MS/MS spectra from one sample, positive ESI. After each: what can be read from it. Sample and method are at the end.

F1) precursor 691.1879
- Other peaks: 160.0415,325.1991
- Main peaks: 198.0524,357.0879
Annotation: Ion formula C32H36N4NaO8S2+; adduct and structure open. Likely class: Peptidomimetics. (p = 0.99). It comes off at 408 s.
Peak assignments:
  m/z 198.0524 C10H9NNaO2+

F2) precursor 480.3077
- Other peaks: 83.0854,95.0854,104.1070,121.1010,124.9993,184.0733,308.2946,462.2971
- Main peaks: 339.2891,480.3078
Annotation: Ion formula C23H47NO7P+; adduct and structure open. Likely class: Glycerophospholipids. (p = 1.00). It comes off at 718 s.
Peak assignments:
  m/z 480.3078 precursor
  m/z 462.2971 C23H45NO6P+ (H2O lost)
  m/z 339.2891 C21H39O3+ (C2H8NO4P lost)
  m/z 308.2946 C20H38NO+ (C3H9O6P lost)
  m/z 124.9993 C2H6O4P+
  m/z 121.1010 C9H13+
  m/z 104.1070 C5H14NO+
  m/z 95.0854 C7H11+
  m/z 83.0854 C6H11+

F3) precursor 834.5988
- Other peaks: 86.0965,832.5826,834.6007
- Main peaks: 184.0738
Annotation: C48H85NO8P+; most likely C48H84NO8P as [M+H]+. No structure assigned. Likely class: Glycerophospholipids. (p = 0.95). It comes off at 1089 s.
Peak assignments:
  m/z 834.6007 precursor
  m/z 86.0965 C5H12N+

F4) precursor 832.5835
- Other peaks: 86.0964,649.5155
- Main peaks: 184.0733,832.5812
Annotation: C48H83NO8P+; most likely C48H82NO8P as [M+H]+. No structure assigned. (p = 0.98). It comes off at 1100 s.
Peak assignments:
  m/z 832.5812 precursor
  m/z 86.0964 C5H12N+

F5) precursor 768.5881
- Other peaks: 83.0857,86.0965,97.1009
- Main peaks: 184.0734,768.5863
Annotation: Ion formula C44H83NO7P+; adduct and structure open. Likely class: Glycerophospholipids. (p = 0.98). It comes off at 1110 s.
Peak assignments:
  m/z 768.5863 precursor
  m/z 97.1009 C7H13+
  m/z 86.0965 C5H12N+

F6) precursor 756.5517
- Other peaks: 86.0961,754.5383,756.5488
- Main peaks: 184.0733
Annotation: C42H79NO8P+; most likely C42H78NO8P as [M+H]+. No structure assigned. (p = 0.96). It comes off at 1149 s.
Peak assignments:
  m/z 756.5488 precursor
  m/z 86.0961 C5H12N+

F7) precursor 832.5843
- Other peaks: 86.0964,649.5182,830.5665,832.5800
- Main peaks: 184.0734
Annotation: C48H83NO8P+; most likely C48H82NO8P as [M+H]+. No structure assigned. Likely class: Glycerophospholipids. (p = 0.93). It comes off at 1161 s.
Peak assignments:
  m/z 832.5800 precursor
  m/z 86.0964 C5H12N+

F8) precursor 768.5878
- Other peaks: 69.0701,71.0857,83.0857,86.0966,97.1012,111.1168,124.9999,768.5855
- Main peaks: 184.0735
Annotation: [M+H]+ of PC O-36:4, C44H82NO7P (rule-based lipid annotation). It comes off at 1163 s.
Peak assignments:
  m/z 768.5855 precursor
  m/z 124.9999 C2H6O4P+
  m/z 111.1168 C8H15+
  m/z 97.1012 C7H13+
  m/z 86.0966 C5H12N+
  m/z 83.0857 C6H11+

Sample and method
Organism or sample type: Mus musculus
Mass spectrometer: impact II
Preparation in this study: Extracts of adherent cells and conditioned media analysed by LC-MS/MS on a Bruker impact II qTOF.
Treatment: exposed to B. thailandensis
Time: 3 h post exposure
Material: cells
Strain: LA-4
Dataset: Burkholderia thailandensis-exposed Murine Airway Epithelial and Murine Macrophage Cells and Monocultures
